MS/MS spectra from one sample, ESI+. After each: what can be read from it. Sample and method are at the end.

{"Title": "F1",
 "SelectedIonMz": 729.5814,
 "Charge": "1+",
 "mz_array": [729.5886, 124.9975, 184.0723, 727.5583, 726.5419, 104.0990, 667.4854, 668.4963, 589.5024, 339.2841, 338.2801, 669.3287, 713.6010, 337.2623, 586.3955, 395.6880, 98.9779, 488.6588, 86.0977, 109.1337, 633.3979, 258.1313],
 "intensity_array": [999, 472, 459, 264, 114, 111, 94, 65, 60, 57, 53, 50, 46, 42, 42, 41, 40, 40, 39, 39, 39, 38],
 "ann": ["precursor", "C4HN2O3+", "C5H15NO4P+", "", "", "", "", "", "C33H70N2O4P+", "", "", "", "", "", "", "", "", "", "", "", "", ""]}
ID: [M+H]+ of SM 36:2;O2, C41H81N2O6P (rule-based lipid annotation). Only the total of carbons and double bonds is known. tR 635 s.

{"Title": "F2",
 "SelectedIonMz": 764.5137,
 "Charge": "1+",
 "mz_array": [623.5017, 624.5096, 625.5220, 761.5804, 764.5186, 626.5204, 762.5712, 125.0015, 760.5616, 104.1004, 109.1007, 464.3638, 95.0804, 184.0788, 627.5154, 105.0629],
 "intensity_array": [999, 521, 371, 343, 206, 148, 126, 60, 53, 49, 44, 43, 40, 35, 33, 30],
 "ann": ["C41H67O4+", "C37H71NO4P+", "", "", "precursor", "", "", "", "", "", "C8H13+", "", "", "", "", ""]}
ID: Level 3: PE 38:6 | C43H74NO8P | [M+H]+. Only the total of carbons and double bonds is known. tR 680 s.

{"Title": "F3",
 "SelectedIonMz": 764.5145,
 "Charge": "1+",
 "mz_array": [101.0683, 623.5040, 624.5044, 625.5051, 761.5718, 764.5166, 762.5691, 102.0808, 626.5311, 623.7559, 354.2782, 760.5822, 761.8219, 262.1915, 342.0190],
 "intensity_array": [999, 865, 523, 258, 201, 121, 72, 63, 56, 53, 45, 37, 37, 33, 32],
 "ann": ["", "C41H67O4+", "", "", "", "precursor", "", "", "", "", "C24H36NO+", "", "", "", ""]}
ID: phosphatidylethanolamine; PE 38:6; C43H74NO8P; [M+H]+. tR 715 s.

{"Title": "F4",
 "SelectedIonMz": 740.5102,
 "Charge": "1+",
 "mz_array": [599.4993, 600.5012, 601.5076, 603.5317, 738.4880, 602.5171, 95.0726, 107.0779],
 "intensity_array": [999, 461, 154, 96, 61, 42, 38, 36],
 "ann": ["C39H67O4+", "", "", "C39H71O4+", "", "", "", ""]}
ID: Ion formula C41H75NO8P+; adduct and structure open. Class: Glycerophospholipids. tR 674 s.

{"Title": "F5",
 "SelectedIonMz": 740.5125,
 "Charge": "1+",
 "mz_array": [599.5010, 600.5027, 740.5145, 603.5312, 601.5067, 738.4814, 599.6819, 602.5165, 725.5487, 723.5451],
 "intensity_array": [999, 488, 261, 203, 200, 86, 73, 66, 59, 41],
 "ann": ["C39H67O4+", "", "precursor", "C39H71O4+", "", "", "", "", "", ""]}
ID: Lipid: PE 36:4 (C41H74NO8P, [M+H]+). tR 642 s.

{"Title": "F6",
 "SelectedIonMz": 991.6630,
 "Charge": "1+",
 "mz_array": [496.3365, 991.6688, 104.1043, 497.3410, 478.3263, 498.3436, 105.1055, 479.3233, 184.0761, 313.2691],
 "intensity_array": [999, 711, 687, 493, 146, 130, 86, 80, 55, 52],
 "ann": ["", "precursor", "", "", "", "", "", "", "C12H10NO+", ""]}
ID: Ion formula C48H101N2O14P2+; adduct and structure open. tR 581 s.

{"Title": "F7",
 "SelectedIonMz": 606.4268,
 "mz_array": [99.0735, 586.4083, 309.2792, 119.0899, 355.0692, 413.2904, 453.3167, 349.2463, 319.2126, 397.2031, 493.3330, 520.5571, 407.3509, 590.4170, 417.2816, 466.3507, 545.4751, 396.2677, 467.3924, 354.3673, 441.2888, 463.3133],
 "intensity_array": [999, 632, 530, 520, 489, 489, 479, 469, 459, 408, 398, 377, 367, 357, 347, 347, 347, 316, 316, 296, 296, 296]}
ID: Not annotated. tR 705 s.

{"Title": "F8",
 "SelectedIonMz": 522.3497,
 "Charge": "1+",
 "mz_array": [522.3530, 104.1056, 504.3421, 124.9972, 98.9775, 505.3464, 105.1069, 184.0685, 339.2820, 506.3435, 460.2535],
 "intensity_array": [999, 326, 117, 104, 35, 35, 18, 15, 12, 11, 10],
 "ann": ["precursor", "C5H14NO+", "C26H51NO6P+ (H2O lost)", "", "", "", "", "", "", "", ""]}
ID: Ion formula C26H53NO7P+; adduct and structure open. tR 594 s.

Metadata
Sample origin: Homo sapiens
Instrument: micrOTOF-Q II
Study design: Metabolomics and lipidomics of cells infected with SARS-CoV-2 to find biomarkers of the inflammatory condition.
Method: HPLC-MS, micrOTOF-Q II
Dataset: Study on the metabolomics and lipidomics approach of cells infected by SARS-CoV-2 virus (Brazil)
Tags: mass spectrometry, metabolomics, lipidomics, SARS-CoV-2
